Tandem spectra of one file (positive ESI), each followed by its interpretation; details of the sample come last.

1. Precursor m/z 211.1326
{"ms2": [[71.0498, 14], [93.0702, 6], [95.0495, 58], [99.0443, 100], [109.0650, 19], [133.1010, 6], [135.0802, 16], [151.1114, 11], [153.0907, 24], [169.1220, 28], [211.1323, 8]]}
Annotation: Peaks explained: 169.1220 C10H17O2+, 153.0907 C9H13O2+, 99.0443 C5H7O2+, 95.0495 C6H7O+. The ion is C12H19O3+. Estimated probability 1.00. Retention 1.2 min.

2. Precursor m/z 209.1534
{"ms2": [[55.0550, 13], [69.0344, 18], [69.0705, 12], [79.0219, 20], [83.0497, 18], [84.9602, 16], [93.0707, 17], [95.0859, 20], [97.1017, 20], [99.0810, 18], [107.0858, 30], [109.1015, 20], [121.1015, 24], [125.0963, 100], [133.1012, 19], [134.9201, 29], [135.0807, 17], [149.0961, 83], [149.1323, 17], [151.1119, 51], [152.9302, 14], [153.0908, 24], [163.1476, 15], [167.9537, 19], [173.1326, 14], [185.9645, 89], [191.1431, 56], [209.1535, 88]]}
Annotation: Peaks explained: 191.1431 C13H19O+, 149.0961 C10H13O+, 125.0963 C8H13O+. The ion is C13H21O2+. Estimated probability 1.00. Retention 1.5 min.

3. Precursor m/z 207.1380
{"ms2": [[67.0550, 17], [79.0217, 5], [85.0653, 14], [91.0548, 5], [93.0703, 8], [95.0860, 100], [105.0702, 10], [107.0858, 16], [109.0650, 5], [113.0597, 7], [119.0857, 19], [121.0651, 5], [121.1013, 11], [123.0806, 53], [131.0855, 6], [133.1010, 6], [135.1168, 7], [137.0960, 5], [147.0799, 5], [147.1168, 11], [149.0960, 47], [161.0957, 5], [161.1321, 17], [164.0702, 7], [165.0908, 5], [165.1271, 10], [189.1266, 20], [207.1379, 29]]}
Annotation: Main product ions: 123.0806 C8H11O+, 95.0860 C7H11+. The ion is C13H19O2+. Estimated probability 1.00. Retention 1.5 min.

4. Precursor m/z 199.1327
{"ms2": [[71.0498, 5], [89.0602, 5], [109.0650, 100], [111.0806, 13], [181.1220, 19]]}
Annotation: Main product ions: 181.1220 C11H17O2+, 111.0806 C7H11O+, 109.0650 C7H9O+. The ion is C11H19O3+. Estimated probability 0.96. Retention 1.6 min.

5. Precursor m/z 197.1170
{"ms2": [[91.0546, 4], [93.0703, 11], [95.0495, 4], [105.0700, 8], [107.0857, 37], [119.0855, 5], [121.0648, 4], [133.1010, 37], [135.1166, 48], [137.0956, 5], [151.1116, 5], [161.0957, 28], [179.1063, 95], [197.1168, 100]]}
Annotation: Peaks explained: 179.1063 C11H15O2+, 135.1166 C10H15+, 133.1010 C10H13+, 107.0857 C8H11+. Loliolide, C11H16O3, [M+H]+, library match (level 2). SMILES CC1(C)CC(O)CC2(C)OC(=O)C=C12. Compound class: Benzofurans. Retention 1.7 min.

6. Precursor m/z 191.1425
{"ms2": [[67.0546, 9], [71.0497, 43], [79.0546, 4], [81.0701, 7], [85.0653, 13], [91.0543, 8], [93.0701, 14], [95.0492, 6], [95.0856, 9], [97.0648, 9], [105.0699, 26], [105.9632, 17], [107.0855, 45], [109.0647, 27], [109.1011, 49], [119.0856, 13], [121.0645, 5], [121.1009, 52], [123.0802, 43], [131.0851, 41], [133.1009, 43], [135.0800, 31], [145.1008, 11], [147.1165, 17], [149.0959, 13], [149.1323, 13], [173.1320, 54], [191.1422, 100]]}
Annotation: Assigned ions: 173.1320 C13H17+, 121.1009 C9H13+, 109.1011 C8H13+, 107.0855 C8H11+. The ion is C13H19O+. Estimated probability 1.00. Retention 2.3 min.
Chance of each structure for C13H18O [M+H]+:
4-(2,6,6-trimethylcyclohex-2-en-1-ylidene)but-3-en-2-one, CC(=O)C=C=C1C(C)=CCCC1(C)C: 0.25
4-(6,6-dimethyl-2-bicyclo[3.1.1]hept-2-enyl)but-3-en-2-one, CC(=O)C=CC1=CCC2CC1C2(C)C: 0.07
6,10-dimethylundeca-3,5,7,9-tetraen-2-one, CC(=O)C=CC=C(C)C=CC=C(C)C: 0.04
CC(=O)C=CC1=C(C)CC2C1C2(C)C: 0.04
not listed: 0.60

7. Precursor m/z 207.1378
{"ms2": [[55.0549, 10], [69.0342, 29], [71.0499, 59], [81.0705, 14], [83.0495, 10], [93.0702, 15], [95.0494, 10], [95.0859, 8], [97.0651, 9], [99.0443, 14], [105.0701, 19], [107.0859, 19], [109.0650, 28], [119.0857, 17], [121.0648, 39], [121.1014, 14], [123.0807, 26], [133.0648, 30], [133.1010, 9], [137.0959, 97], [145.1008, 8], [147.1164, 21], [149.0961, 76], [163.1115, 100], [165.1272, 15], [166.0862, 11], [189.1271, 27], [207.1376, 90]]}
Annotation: Fragment formulas: 163.1115 C11H15O+, 149.0961 C10H13O+, 137.0959 C9H13O+, 133.0648 C9H9O+, 121.0648 C8H9O+, 71.0499 C4H7O+. The ion is C13H19O2+. Estimated probability 1.00. Retention 2.4 min.

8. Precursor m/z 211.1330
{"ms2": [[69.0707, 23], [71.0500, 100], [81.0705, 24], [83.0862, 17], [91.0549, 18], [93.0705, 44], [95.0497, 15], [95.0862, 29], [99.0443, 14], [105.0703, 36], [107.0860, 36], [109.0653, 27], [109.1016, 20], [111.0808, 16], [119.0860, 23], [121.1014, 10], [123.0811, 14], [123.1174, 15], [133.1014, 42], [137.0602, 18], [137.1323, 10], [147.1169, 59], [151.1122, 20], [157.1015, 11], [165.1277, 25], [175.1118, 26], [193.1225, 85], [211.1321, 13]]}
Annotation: Fragments: 193.1225 C12H17O2+, 147.1169 C11H15+, 71.0500 C4H7O+. The ion is C12H19O3+. Estimated probability 1.00. Retention 2.5 min.

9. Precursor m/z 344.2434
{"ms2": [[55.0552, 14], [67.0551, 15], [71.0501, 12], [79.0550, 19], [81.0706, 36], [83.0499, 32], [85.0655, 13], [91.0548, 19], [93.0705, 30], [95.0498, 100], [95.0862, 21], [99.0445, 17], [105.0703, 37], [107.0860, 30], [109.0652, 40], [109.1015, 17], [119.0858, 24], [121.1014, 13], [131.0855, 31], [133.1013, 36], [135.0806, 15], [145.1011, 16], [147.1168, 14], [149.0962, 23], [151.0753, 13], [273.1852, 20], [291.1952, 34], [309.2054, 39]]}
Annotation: Assigned ions: 309.2054 C18H29O4+, 109.0652 C7H9O+, 95.0498 C6H7O+. Ion C18H34NO5+, likely [M+NH4]+ of C18H30O5; structure open. Estimated probability 0.98. Retention 2.6 min.

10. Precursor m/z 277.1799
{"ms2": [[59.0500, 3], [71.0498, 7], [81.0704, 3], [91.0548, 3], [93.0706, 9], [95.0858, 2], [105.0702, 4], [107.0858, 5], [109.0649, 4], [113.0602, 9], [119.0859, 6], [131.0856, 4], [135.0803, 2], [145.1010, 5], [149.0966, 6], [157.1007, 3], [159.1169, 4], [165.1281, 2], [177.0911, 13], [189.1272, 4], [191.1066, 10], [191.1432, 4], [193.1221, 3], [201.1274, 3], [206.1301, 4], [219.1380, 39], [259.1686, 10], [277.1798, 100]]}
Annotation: Main product ions: 259.1686 C17H23O2+, 219.1380 C14H19O2+, 191.1066 C12H15O2+, 177.0911 C11H13O2+, 113.0602 C6H9O2+, 93.0706 C7H9+. The ion is C17H25O3+. Estimated probability 0.99. Retention 2.7 min.

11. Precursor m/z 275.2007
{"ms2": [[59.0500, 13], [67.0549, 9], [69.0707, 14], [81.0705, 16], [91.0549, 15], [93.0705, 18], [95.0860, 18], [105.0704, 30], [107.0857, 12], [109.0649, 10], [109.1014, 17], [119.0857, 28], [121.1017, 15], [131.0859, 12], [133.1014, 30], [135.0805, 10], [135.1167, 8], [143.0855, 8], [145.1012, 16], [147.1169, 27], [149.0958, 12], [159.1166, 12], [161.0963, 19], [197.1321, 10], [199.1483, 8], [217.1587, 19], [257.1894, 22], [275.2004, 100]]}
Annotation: The ion is C18H27O2+. Class: Fatty Acyls. Estimated probability 1.00. Retention 2.7 min.

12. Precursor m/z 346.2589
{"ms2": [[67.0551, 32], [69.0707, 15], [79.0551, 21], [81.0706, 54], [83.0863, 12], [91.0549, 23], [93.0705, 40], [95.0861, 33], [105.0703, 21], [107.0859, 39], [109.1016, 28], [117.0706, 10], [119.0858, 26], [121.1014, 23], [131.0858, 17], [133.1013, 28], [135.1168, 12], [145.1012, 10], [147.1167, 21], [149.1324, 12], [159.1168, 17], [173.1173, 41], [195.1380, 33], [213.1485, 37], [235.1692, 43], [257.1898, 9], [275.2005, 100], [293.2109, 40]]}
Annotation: Fragments: 275.2005 C18H27O2+, 81.0706 C6H9+. Ion C18H36NO5+, likely [M+NH4]+ of C18H32O5; structure open. Class: Fatty Acyls. Estimated probability 0.97. Retention 2.7 min.

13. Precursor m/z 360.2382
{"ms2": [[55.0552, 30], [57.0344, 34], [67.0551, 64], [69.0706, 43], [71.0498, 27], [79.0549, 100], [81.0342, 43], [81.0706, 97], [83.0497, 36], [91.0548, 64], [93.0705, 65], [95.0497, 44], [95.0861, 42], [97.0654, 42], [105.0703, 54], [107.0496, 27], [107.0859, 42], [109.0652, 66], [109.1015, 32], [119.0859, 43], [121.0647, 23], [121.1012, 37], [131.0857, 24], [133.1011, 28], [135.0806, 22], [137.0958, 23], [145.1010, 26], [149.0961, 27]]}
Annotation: Main product ions: 81.0706 C6H9+, 79.0549 C6H7+. Ion C18H34NO6+, likely [M+NH4]+ of C18H30O6; structure open. Estimated probability 0.98. Retention 2.9 min.

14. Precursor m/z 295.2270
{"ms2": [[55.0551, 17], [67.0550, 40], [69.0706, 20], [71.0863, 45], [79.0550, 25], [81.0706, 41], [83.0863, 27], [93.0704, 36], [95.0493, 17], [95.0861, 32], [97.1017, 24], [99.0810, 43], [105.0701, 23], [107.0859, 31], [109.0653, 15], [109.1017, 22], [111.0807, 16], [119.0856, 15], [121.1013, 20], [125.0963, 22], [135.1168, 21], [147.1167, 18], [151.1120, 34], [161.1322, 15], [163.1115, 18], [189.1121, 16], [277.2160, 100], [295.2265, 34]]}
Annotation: Assigned ions: 277.2160 C18H29O2+, 99.0810 C6H11O+, 71.0863 C5H11+. The ion is C18H31O3+. Estimated probability 1.00. Retention 2.9 min.

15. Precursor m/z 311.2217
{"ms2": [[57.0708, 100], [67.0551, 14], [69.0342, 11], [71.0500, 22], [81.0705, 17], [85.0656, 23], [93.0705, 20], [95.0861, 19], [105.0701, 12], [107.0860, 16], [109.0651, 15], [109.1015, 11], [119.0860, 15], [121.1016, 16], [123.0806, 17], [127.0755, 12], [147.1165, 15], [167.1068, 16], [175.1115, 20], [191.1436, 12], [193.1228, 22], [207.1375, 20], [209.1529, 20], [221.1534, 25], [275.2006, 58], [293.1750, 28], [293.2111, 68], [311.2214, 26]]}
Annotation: Assigned ions: 293.2111 C18H29O3+, 275.2006 C18H27O2+, 57.0708 C4H9+. The ion is C18H31O4+. Estimated probability 0.99. Retention 2.9 min.

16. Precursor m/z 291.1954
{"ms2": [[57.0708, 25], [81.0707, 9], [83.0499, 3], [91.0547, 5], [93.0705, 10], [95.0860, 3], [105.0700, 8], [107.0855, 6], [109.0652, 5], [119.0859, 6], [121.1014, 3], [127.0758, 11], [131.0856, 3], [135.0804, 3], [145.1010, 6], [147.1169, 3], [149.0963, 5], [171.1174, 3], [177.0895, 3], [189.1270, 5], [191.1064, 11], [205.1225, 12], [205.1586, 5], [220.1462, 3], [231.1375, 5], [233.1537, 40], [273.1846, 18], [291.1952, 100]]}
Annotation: Fragment formulas: 273.1846 C18H25O2+, 233.1537 C15H21O2+, 57.0708 C4H9+. The ion is C18H27O3+. Estimated probability 0.99. Retention 3.0 min.

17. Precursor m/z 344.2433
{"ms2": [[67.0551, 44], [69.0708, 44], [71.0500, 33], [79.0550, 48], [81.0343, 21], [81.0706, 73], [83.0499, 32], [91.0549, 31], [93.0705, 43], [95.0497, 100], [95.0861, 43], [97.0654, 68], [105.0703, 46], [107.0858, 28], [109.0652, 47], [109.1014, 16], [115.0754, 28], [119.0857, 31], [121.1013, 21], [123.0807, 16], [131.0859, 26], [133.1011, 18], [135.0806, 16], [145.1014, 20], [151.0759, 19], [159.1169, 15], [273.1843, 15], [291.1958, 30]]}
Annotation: Ion C18H34NO5+, likely [M+NH4]+ of C18H30O5; structure open. Estimated probability 0.96. Retention 3.1 min.

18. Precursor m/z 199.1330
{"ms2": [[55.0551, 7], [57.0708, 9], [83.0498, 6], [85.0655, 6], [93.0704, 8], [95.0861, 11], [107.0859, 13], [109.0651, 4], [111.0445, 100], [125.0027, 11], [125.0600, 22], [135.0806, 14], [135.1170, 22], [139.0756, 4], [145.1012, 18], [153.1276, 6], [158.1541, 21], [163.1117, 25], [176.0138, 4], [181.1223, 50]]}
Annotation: Assigned ions: 181.1223 C11H17O2+, 163.1117 C11H15O+, 125.0600 C7H9O2+, 111.0445 C6H7O2+. The ion is C11H19O3+. Estimated probability 1.00. Retention 3.1 min.

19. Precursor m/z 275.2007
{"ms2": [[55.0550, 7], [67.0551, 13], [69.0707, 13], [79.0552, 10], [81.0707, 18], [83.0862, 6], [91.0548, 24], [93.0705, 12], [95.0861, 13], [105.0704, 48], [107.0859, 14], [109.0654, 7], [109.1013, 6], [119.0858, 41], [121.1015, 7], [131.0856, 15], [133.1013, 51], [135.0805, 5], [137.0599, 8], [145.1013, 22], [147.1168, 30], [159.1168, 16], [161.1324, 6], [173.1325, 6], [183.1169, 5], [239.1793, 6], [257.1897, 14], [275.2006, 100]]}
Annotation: The ion is C18H27O2+. Class: Fatty Acyls. Estimated probability 1.00. Retention 3.1 min.

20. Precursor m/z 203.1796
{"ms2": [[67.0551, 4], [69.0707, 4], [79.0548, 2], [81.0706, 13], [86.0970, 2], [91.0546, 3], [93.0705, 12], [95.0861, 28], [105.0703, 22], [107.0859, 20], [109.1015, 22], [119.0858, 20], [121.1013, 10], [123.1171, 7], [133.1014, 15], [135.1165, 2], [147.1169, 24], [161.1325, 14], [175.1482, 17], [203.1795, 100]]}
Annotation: Main product ions: 147.1169 C11H15+, 105.0703 C8H9+, 95.0861 C7H11+. The ion is C15H23+. Estimated probability 1.00. Retention 3.1 min.

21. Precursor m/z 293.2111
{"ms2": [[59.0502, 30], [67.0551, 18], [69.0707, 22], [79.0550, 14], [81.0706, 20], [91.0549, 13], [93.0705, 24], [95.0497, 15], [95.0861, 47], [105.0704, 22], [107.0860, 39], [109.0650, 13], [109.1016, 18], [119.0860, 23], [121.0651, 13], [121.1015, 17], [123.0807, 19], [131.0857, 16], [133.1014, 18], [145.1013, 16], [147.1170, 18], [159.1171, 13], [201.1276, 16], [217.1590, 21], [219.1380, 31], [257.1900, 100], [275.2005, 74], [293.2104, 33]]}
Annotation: Main product ions: 275.2005 C18H27O2+, 257.1900 C18H25O+, 95.0861 C7H11+. The ion is C18H29O3+. Estimated probability 1.00. Retention 3.2 min.

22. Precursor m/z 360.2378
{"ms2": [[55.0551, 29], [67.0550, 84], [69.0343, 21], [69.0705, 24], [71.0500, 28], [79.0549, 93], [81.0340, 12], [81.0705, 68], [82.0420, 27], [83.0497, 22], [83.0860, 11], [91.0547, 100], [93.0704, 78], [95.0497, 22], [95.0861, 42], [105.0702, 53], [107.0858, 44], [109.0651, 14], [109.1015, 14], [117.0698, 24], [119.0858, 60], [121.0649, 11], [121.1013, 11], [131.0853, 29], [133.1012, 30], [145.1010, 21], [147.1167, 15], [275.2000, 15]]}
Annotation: Main product ions: 93.0704 C7H9+, 91.0547 C7H7+, 79.0549 C6H7+, 67.0550 C5H7+. Ion C18H34NO6+, likely [M+NH4]+ of C18H30O6; structure open. Estimated probability 0.97. Retention 3.4 min.

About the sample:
Sample origin: Mallotus paniculatus
Mass spectrometer: Q Exactive
Sample metadata: method: Q Exactive, reverse phase C18, ESI positive; material: leaves; extract: ethyl acetate (100%)
Study: sdiv ecometabolomics toydataset
